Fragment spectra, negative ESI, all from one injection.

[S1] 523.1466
55.0189,59 "C3H3O-"
57.0346,96 "C3H5O-"
59.0139,84 "C2H3O2-"
71.0139,70 "C3H3O2-"
83.0139,134 "C4H3O2-"
84.0216,76
85.0295,561 "C4H5O2-"
99.0452,999 "C5H7O2-"
108.0217,53
109.0296,89 "C6H5O2-"
109.0660,194 "C7H9O-"
111.0089,204 "C5H3O3-"
111.0451,70 "C6H7O2-"
121.0659,82 "C8H9O-"
123.0452,191 "C7H7O2-"
129.0193,94 "C5H5O4-"
139.0766,209 "C8H11O2-"
152.0116,60
167.0350,250 "C8H7O4-"
167.0714,450 "C9H11O3-"
211.0616,75 "C10H11O5-"
235.0611,83 "C12H11O5-"
Call: C24H27O13-; most likely C24H28O13 as [M-H]-. No structure assigned. Collision energy 27.5.

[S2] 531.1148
57.0345,303 "C3H5O-"
59.0138,204 "C2H3O2-"
71.0138,58 "C3H3O2-"
78.9188,63
83.0137,68 "C4H3O2-"
85.0294,999 "C4H5O2-"
88.9879,89 "C2HO4-"
96.9600,577
99.0451,50 "C5H7O2-"
101.0241,54 "C4H5O3-"
111.0087,140 "C5H3O3-"
117.0346,54 "C8H5O-"
119.0501,225 "C8H7O-"
129.0192,354 "C5H5O4-"
134.0373,366 "C8H6O2-•"
145.0295,151 "C9H5O2-"
147.0301,111 "C5H7O5-"
163.0402,130 "C9H7O3-"
173.0089,81 "C6H5O6-"
191.0200,79 "C6H7O7-"
193.0506,230 "C10H9O4-"
387.1662,95
Call: C25H23O13-; most likely C25H24O13 as [M-H]-. No structure assigned. Likely class: Organooxygen compounds. Collision energy 27.5.

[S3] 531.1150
57.0345,211 "C3H5O-"
59.0139,275 "C2H3O2-"
71.0139,75 "C3H3O2-"
81.0345,100 "C5H5O-"
83.0139,112 "C4H3O2-"
85.0295,271 "C4H5O2-"
99.0452,193 "C5H7O2-"
111.0088,209 "C5H3O3-"
117.0346,115 "C8H5O-"
121.0295,591 "C7H5O2-"
127.0400,175 "C6H7O3-"
129.0194,133 "C5H5O4-"
131.0502,67 "C9H7O-"
133.0659,236 "C9H9O-"
134.0374,999 "C8H6O2-•"
149.0609,91 "C9H9O2-"
161.0607,131 "C10H9O2-"
171.0299,89 "C7H7O5-"
178.0270,107 "C9H6O4-•"
189.0558,174 "C11H9O3-"
193.0506,917 "C10H9O4-"
251.0564,81 "C12H11O6-"
Call: C25H23O13-; most likely C25H24O13 as [M-H]-. No structure assigned. Collision energy 27.5.

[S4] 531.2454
59.0139,440 "C2H3O2-"
71.0139,128 "C3H3O2-"
73.0295,52 "C3H5O2-"
85.0295,108 "C4H5O2-"
96.9601,469
101.0243,110 "C4H5O3-"
113.0244,40 "C5H5O3-"
283.1920,68 "C16H27O4-"
427.2321,55 "C22H35O8-"
445.2444,267 "C22H37O9-"
487.2554,999 "C24H39O10-"
Call: C25H39O12-; most likely C25H40O12 as [M-H]-. No structure assigned. Collision energy 27.5.

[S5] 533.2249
59.0139,999 "C2H3O2-"
71.0139,314 "C3H3O2-"
73.0296,259 "C3H5O2-"
83.0139,58 "C4H3O2-"
85.0296,99 "C4H5O2-"
89.0245,304 "C3H5O3-"
99.0088,363 "C4H3O3-"
101.0244,205 "C4H5O3-"
113.0245,155 "C5H5O3-"
119.0348,77 "C4H7O4-"
131.0349,49 "C5H7O4-"
149.0454,84 "C5H9O5-"
161.0457,58 "C6H9O5-"
191.0561,125 "C7H11O6-"
203.0563,43 "C8H11O6-"
269.0452,43 "C15H9O5-"
447.2205,157
489.2294,333
Call: C24H37O13-; most likely C24H38O13 as [M-H]-. No structure assigned. Collision energy 27.5.

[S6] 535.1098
57.0346,202 "C3H5O-"
83.0138,60 "C4H3O2-"
85.0295,999 "C4H5O2-"
108.0216,42
111.0088,114 "C5H3O3-"
123.0453,106 "C7H7O2-"
129.0193,270 "C5H5O4-"
134.0374,216 "C8H6O2-•"
147.0300,97 "C5H7O5-"
167.0351,186 "C8H7O4-"
173.0092,84 "C6H5O6-"
191.0199,135 "C6H7O7-"
193.0505,115 "C10H9O4-"
359.0623,45 "C14H15O11-"
Call: C24H23O14-; most likely C24H24O14 as [M-H]-. No structure assigned. Collision energy 27.5.
Possible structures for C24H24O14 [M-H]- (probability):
COc1cc(C=CC(=O)OC(C(=O)O)C(O)C(O)C(OC(=O)c2ccc(O)c(OC)c2)C(=O)O)ccc1O (in silico), p=0.06
COc1cc(C=CC(=O)OC(C(O)C(=O)O)C(O)C(OC(=O)c2ccc(O)c(OC)c2)C(=O)O)ccc1O (in silico), p=0.03
COc1cc(C=CC(=O)OC(C(=O)O)C(O)C(OC(=O)c2ccc(O)c(OC)c2)C(O)C(=O)O)ccc1O (in silico), p=0.03
not listed, p=0.88

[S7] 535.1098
55.0189,61 "C3H3O-"
57.0346,225 "C3H5O-"
59.0139,62 "C2H3O2-"
83.0138,89 "C4H3O2-"
85.0295,999 "C4H5O2-"
111.0088,177 "C5H3O3-"
121.0295,164 "C7H5O2-"
123.0453,72 "C7H7O2-"
129.0194,258 "C5H5O4-"
134.0374,195 "C8H6O2-•"
147.0301,94 "C5H7O5-"
153.0558,48 "C8H9O3-"
167.0349,104 "C8H7O4-"
173.0091,80 "C6H5O6-"
191.0202,69 "C6H7O7-"
193.0508,121 "C10H9O4-"
197.0457,147 "C9H9O5-"
297.0614,52 "C13H13O8-"
Call: C24H23O14-; most likely C24H24O14 as [M-H]-. No structure assigned. Likely class: Organooxygen compounds. Collision energy 27.5.

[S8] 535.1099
55.0188,45 "C3H3O-"
57.0346,243 "C3H5O-"
83.0138,56 "C4H3O2-"
85.0295,999 "C4H5O2-"
111.0088,121 "C5H3O3-"
123.0452,95 "C7H7O2-"
129.0193,357 "C5H5O4-"
134.0374,262 "C8H6O2-•"
147.0301,93 "C5H7O5-"
152.0117,43
167.0349,156 "C8H7O4-"
173.0091,77 "C6H5O6-"
191.0200,87 "C6H7O7-"
193.0507,188 "C10H9O4-"
235.0621,42
297.0624,56 "C13H13O8-"
Call: C24H23O14-; most likely C24H24O14 as [M-H]-. No structure assigned. Likely class: Organooxygen compounds. Collision energy 27.5.
Possible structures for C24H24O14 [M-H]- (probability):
COc1cc(C=CC(=O)OC(C(=O)O)C(O)C(O)C(OC(=O)c2ccc(O)c(OC)c2)C(=O)O)ccc1O (in silico), p=0.06
COc1cc(C=CC(=O)OC(C(O)C(=O)O)C(O)C(OC(=O)c2ccc(O)c(OC)c2)C(=O)O)ccc1O (in silico), p=0.03
COc1cc(C=CC(=O)OC(C(=O)O)C(O)C(OC(=O)c2ccc(O)c(OC)c2)C(O)C(=O)O)ccc1O (in silico), p=0.03
not listed, p=0.88

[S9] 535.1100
55.0188,41 "C3H3O-"
57.0346,199 "C3H5O-"
83.0139,63 "C4H3O2-"
85.0295,999 "C4H5O2-"
111.0088,137 "C5H3O3-"
123.0452,77 "C7H7O2-"
129.0194,265 "C5H5O4-"
134.0374,265 "C8H6O2-•"
147.0301,100 "C5H7O5-"
167.0350,124 "C8H7O4-"
173.0092,81 "C6H5O6-"
191.0195,90 "C6H7O7-"
193.0507,179 "C10H9O4-"
235.0608,44 "C12H11O5-"
297.0614,77 "C13H13O8-"
Call: C24H23O14-; most likely C24H24O14 as [M-H]-. No structure assigned. Collision energy 27.5.
Possible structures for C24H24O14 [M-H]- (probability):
COc1cc(C=CC(=O)OC(C(=O)O)C(O)C(O)C(OC(=O)c2ccc(O)c(OC)c2)C(=O)O)ccc1O (in silico), p=0.06
COc1cc(C=CC(=O)OC(C(O)C(=O)O)C(O)C(OC(=O)c2ccc(O)c(OC)c2)C(=O)O)ccc1O (in silico), p=0.03
COc1cc(C=CC(=O)OC(C(=O)O)C(O)C(OC(=O)c2ccc(O)c(OC)c2)C(O)C(=O)O)ccc1O (in silico), p=0.03
not listed, p=0.88

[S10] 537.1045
55.0188,75 "C3H3O-"
57.0345,171 "C3H5O-"
59.0139,240 "C2H3O2-"
71.0137,81 "C3H3O2-"
83.0139,132 "C4H3O2-"
85.0295,864 "C4H5O2-"
93.0345,568 "C6H5O-"
111.0088,215 "C5H3O3-"
121.0295,999 "C7H5O2-"
129.0192,284 "C5H5O4-"
131.0497,71 "C9H7O-"
133.0660,210 "C9H9O-"
137.0246,399 "C7H5O3-"
161.0606,186 "C10H9O2-"
173.0097,40 "C6H5O6-"
177.0557,96 "C10H9O3-"
189.0560,207 "C11H9O3-"
205.0506,127 "C11H9O4-"
Call: C27H21O12-; most likely C27H22O12 as [M-H]-. No structure assigned. Collision energy 27.5.

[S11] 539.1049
57.0347,402 "C3H5O-"
59.0139,256 "C2H3O2-"
71.0139,89 "C3H3O2-"
83.0139,77 "C4H3O2-"
85.0296,999 "C4H5O2-"
88.9881,123 "C2HO4-"
99.0452,122 "C5H7O2-"
101.0243,68 "C4H5O3-"
111.0088,136 "C5H3O3-"
121.0295,288 "C7H5O2-"
123.0453,78 "C7H7O2-"
125.0244,153 "C6H5O3-"
129.0194,310 "C5H5O4-"
135.0452,152 "C8H7O2-"
147.0301,88 "C5H7O5-"
167.0349,161 "C8H7O4-"
173.0090,84 "C6H5O6-"
179.0350,126 "C9H7O4-"
197.0460,62 "C9H9O5-"
259.0610,64 "C14H11O5-"
395.1553,104
449.1085,92 "C21H21O11-"
Call: C23H23O15-; most likely C23H24O15 as [M-H]-. No structure assigned. Collision energy 27.5.
Possible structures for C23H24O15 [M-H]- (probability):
COc1cc(C(=O)OC(C(=O)O)C(O)C(O)C(OC(=O)c2cc(OC)c(O)c(OC)c2)C(=O)O)ccc1O (in silico), p=0.11
not listed, p=0.89

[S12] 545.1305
57.0346,289 "C3H5O-"
59.0139,64 "C2H3O2-"
99.0452,120 "C5H7O2-"
101.0246,43 "C4H5O3-"
125.0243,90 "C6H5O3-"
268.0379,66
269.0457,999 "C15H9O5-"
275.0771,57 "C11H15O8-"
401.0882,43 "C20H17O9-"
Call: C26H25O13-; most likely C26H26O13 as [M-H]-. No structure assigned. Collision energy 27.5.

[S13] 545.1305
55.0188,103 "C3H3O-"
57.0345,97 "C3H5O-"
59.0138,104 "C2H3O2-"
83.0138,243 "C4H3O2-"
84.0216,68
85.0295,462 "C4H5O2-"
91.0190,165
99.0451,441 "C5H7O2-"
108.0218,224 "C6H4O2-•"
109.0659,205 "C7H9O-"
111.0087,388 "C5H3O3-"
111.0453,61 "C6H7O2-"
121.0294,586 "C7H5O2-"
121.0659,84 "C8H9O-"
123.0451,528 "C7H7O2-"
129.0192,106 "C5H5O4-"
139.0764,288 "C8H11O2-"
152.0117,316 "C7H4O4-•"
167.0349,999 "C8H7O4-"
167.0714,149 "C9H11O3-"
211.0614,135 "C10H11O5-"
235.0614,135 "C12H11O5-"
Call: C26H25O13-; most likely C26H26O13 as [M-H]-. No structure assigned. Collision energy 27.5.

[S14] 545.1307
55.0188,109 "C3H3O-"
57.0346,152 "C3H5O-"
59.0139,95 "C2H3O2-"
83.0139,207 "C4H3O2-"
85.0295,999 "C4H5O2-"
99.0452,322 "C5H7O2-"
108.0219,180 "C6H4O2-•"
109.0659,103 "C7H9O-"
111.0088,300 "C5H3O3-"
121.0295,846 "C7H5O2-"
123.0089,81
123.0451,329 "C7H7O2-"
129.0195,174 "C5H5O4-"
139.0766,184 "C8H11O2-"
152.0116,165 "C7H4O4-•"
167.0349,520 "C8H7O4-"
167.0714,157 "C9H11O3-"
189.0557,109 "C11H9O3-"
192.0429,87
207.0666,90 "C11H11O4-"
211.0615,117 "C10H11O5-"
235.0612,322 "C12H11O5-"
Call: C26H25O13-; most likely C26H26O13 as [M-H]-. No structure assigned. Collision energy 27.5.

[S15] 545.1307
57.0346,97 "C3H5O-"
59.0140,88 "C2H3O2-"
71.0141,89 "C3H3O2-"
83.0138,142 "C4H3O2-"
84.0218,88
85.0295,524 "C4H5O2-"
91.0188,84
99.0451,452 "C5H7O2-"
108.0216,101 "C6H4O2-•"
109.0659,158 "C7H9O-"
111.0089,264 "C5H3O3-"
121.0295,999 "C7H5O2-"
123.0452,392 "C7H7O2-"
129.0195,120 "C5H5O4-"
133.0661,111 "C9H9O-"
139.0766,199 "C8H11O2-"
152.0114,131 "C7H4O4-•"
161.0605,100 "C10H9O2-"
167.0350,769 "C8H7O4-"
167.0717,200 "C9H11O3-"
211.0616,115 "C10H11O5-"
235.0615,99 "C12H11O5-"
Call: C26H25O13-; most likely C26H26O13 as [M-H]-. No structure assigned. Collision energy 27.5.

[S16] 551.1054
55.0188,88 "C3H3O-"
57.0345,235 "C3H5O-"
59.0139,312 "C2H3O2-"
71.0138,89 "C3H3O2-"
83.0138,359 "C4H3O2-"
85.0295,999 "C4H5O2-"
91.0188,70
93.0344,240 "C6H5O-"
108.0219,156 "C6H4O2-•"
111.0088,826 "C5H3O3-"
121.0294,77 "C7H5O2-"
123.0090,82
123.0452,358 "C7H7O2-"
127.0400,108 "C6H7O3-"
129.0194,350 "C5H5O4-"
133.0295,62 "C8H5O2-"
137.0245,66 "C7H5O3-"
152.0115,291 "C7H4O4-•"
167.0350,751 "C8H7O4-"
171.0299,62 "C7H7O5-"
207.0666,104 "C11H11O4-"
235.0612,157 "C12H11O5-"
Call: C24H23O15-; most likely C24H24O15 as [M-H]-. No structure assigned. Collision energy 27.5.

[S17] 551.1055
55.0188,44 "C3H3O-"
57.0346,195 "C3H5O-"
59.0139,203 "C2H3O2-"
71.0137,60 "C3H3O2-"
81.0346,95 "C5H5O-"
83.0140,137 "C4H3O2-"
84.0216,41
85.0295,977 "C4H5O2-"
91.0189,166
99.0451,130 "C5H7O2-"
108.0218,190 "C6H4O2-•"
111.0089,284 "C5H3O3-"
123.0090,45
123.0452,474 "C7H7O2-"
127.0401,267 "C6H7O3-"
129.0194,203 "C5H5O4-"
147.0301,56 "C5H7O5-"
152.0116,235 "C7H4O4-•"
167.0350,999 "C8H7O4-"
171.0300,101 "C7H7O5-"
207.0665,50 "C11H11O4-"
235.0613,156 "C12H11O5-"
Call: C24H23O15-; most likely C24H24O15 as [M-H]-. No structure assigned. Collision energy 27.5.

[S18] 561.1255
55.0189,104 "C3H3O-"
57.0346,264 "C3H5O-"
59.0139,220 "C2H3O2-"
83.0138,248 "C4H3O2-"
85.0295,999 "C4H5O2-"
93.0345,408 "C6H5O-"
99.0451,195 "C5H7O2-"
108.0218,132 "C6H4O2-•"
111.0088,468 "C5H3O3-"
121.0294,204 "C7H5O2-"
123.0451,138 "C7H7O2-"
129.0193,563 "C5H5O4-"
137.0243,273 "C7H5O3-"
147.0454,89 "C9H7O2-"
152.0117,191 "C7H4O4-•"
153.0559,93 "C8H9O3-"
167.0350,312 "C8H7O4-"
177.0558,173 "C10H9O3-"
197.0459,197 "C9H9O5-"
205.0512,103 "C11H9O4-"
283.0616,149 "C16H11O5-"
361.1660,162
Call: C26H25O14-; most likely C26H26O14 as [M-H]-. No structure assigned. Collision energy 27.5.

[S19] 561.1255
55.0189,104 "C3H3O-"
57.0346,264 "C3H5O-"
59.0139,220 "C2H3O2-"
83.0138,248 "C4H3O2-"
85.0295,999 "C4H5O2-"
93.0345,408 "C6H5O-"
99.0451,195 "C5H7O2-"
108.0218,132 "C6H4O2-•"
111.0088,468 "C5H3O3-"
121.0294,204 "C7H5O2-"
123.0451,138 "C7H7O2-"
129.0193,563 "C5H5O4-"
137.0243,273 "C7H5O3-"
147.0454,89 "C9H7O2-"
152.0117,191 "C7H4O4-•"
153.0559,93 "C8H9O3-"
167.0350,312 "C8H7O4-"
177.0558,173 "C10H9O3-"
197.0459,197 "C9H9O5-"
205.0512,103 "C11H9O4-"
283.0616,149 "C16H11O5-"
361.1660,162
Call: C26H25O14-; most likely C26H26O14 as [M-H]-. No structure assigned. Collision energy 27.5.

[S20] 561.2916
59.0138,416 "C2H3O2-"
71.0137,156 "C3H3O2-"
73.0294,88 "C3H5O2-"
85.0293,64 "C4H5O2-"
89.0242,63 "C3H5O3-"
101.0241,106 "C4H5O3-"
113.0244,47 "C5H5O3-"
295.2288,125
313.2392,52 "C18H33O4-"
457.2810,48 "C24H41O8-"
475.2905,187 "C24H43O9-"
517.3023,999 "C26H45O10-"
Call: The ion is C27H45O12-. Collision energy 27.5.

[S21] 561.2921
59.0139,586 "C2H3O2-"
71.0138,237 "C3H3O2-"
73.0295,119 "C3H5O2-"
83.0137,58 "C4H3O2-"
85.0295,115 "C4H5O2-"
87.0087,40 "C3H3O3-"
89.0244,92 "C3H5O3-"
101.0242,171 "C4H5O3-"
113.0245,81 "C5H5O3-"
167.0344,40 "C8H7O4-"
295.2281,202 "C18H31O3-"
297.2443,47 "C18H33O3-"
313.2384,113 "C18H33O4-"
457.2842,86
475.2920,221 "C24H43O9-"
517.3019,999 "C26H45O10-"
Call: The ion is C27H45O12-. Collision energy 27.5.

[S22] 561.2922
59.0140,609 "C2H3O2-"
71.0139,259 "C3H3O2-"
73.0295,251 "C3H5O2-"
83.0139,64 "C4H3O2-"
85.0296,71 "C4H5O2-"
89.0245,117 "C3H5O3-"
101.0244,202 "C4H5O3-"
113.0245,87 "C5H5O3-"
237.1858,42 "C15H25O2-"
295.2278,244 "C18H31O3-"
313.2386,55 "C18H33O4-"
457.2817,71 "C24H41O8-"
475.2909,167 "C24H43O9-"
517.3023,999 "C26H45O10-"
Call: C27H45O12-; most likely C27H46O12 as [M-H]-. No structure assigned. Collision energy 27.5.

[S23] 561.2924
59.0139,460 "C2H3O2-"
71.0139,227 "C3H3O2-"
73.0296,151 "C3H5O2-"
85.0296,103 "C4H5O2-"
89.0245,94 "C3H5O3-"
101.0245,175 "C4H5O3-"
113.0245,92 "C5H5O3-"
295.2281,279 "C18H31O3-"
313.2388,137 "C18H33O4-"
457.2810,94 "C24H41O8-"
475.2918,222 "C24H43O9-"
517.3024,999 "C26H45O10-"
Call: C27H45O12-; most likely C27H46O12 as [M-H]-. No structure assigned. Collision energy 27.5.

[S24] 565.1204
55.0189,53 "C3H3O-"
57.0346,239 "C3H5O-"
83.0140,63 "C4H3O2-"
85.0295,999 "C4H5O2-"
111.0088,111 "C5H3O3-"
121.0295,116 "C7H5O2-"
129.0194,307 "C5H5O4-"
134.0373,285 "C8H6O2-•"
147.0301,92 "C5H7O5-"
153.0557,69 "C8H9O3-"
173.0094,86 "C6H5O6-"
191.0197,67 "C6H7O7-"
193.0506,183 "C10H9O4-"
197.0456,148 "C9H9O5-"
327.0732,42
Call: C25H25O15-; most likely C25H26O15 as [M-H]-. No structure assigned. Collision energy 27.5.
Possible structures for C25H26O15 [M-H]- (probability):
COc1cc(C=CC(=O)OC(C(=O)O)C(O)C(O)C(OC(=O)c2cc(OC)c(O)c(OC)c2)C(=O)O)ccc1O (in silico), p=0.09
COc1cc(C=CC(=O)OC(C(O)C(=O)O)C(O)C(OC(=O)c2cc(OC)c(O)c(OC)c2)C(=O)O)ccc1O (in silico), p=0.04
COc1cc(C=CC(=O)OC(C(OC(=O)c2cc(OC)c(O)c(OC)c2)C(=O)O)C(O)C(O)C(=O)O)ccc1O (in silico), p=0.03
not listed, p=0.84

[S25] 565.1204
57.0346,222 "C3H5O-"
83.0139,75 "C4H3O2-"
85.0295,999 "C4H5O2-"
111.0088,135 "C5H3O3-"
121.0293,90 "C7H5O2-"
129.0193,307 "C5H5O4-"
134.0373,291 "C8H6O2-•"
147.0301,116 "C5H7O5-"
153.0556,60 "C8H9O3-"
173.0091,101 "C6H5O6-"
191.0194,95 "C6H7O7-"
193.0506,196 "C10H9O4-"
197.0456,117 "C9H9O5-"
265.0713,46 "C13H13O6-"
327.0728,80 "C14H15O9-"
Call: C25H25O15-; most likely C25H26O15 as [M-H]-. No structure assigned. Collision energy 27.5.
Possible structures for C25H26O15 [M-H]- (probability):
COc1cc(C=CC(=O)OC(C(=O)O)C(O)C(O)C(OC(=O)c2cc(OC)c(O)c(OC)c2)C(=O)O)ccc1O (in silico), p=0.09
COc1cc(C=CC(=O)OC(C(O)C(=O)O)C(O)C(OC(=O)c2cc(OC)c(O)c(OC)c2)C(=O)O)ccc1O (in silico), p=0.04
COc1cc(C=CC(=O)OC(C(OC(=O)c2cc(OC)c(O)c(OC)c2)C(=O)O)C(O)C(O)C(=O)O)ccc1O (in silico), p=0.03
not listed, p=0.84

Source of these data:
Source given for the study: Glycine max
Acquired on: Q Exactive
Title: Reference metabolome of Glycine max, several tissues, redundant spectra removed
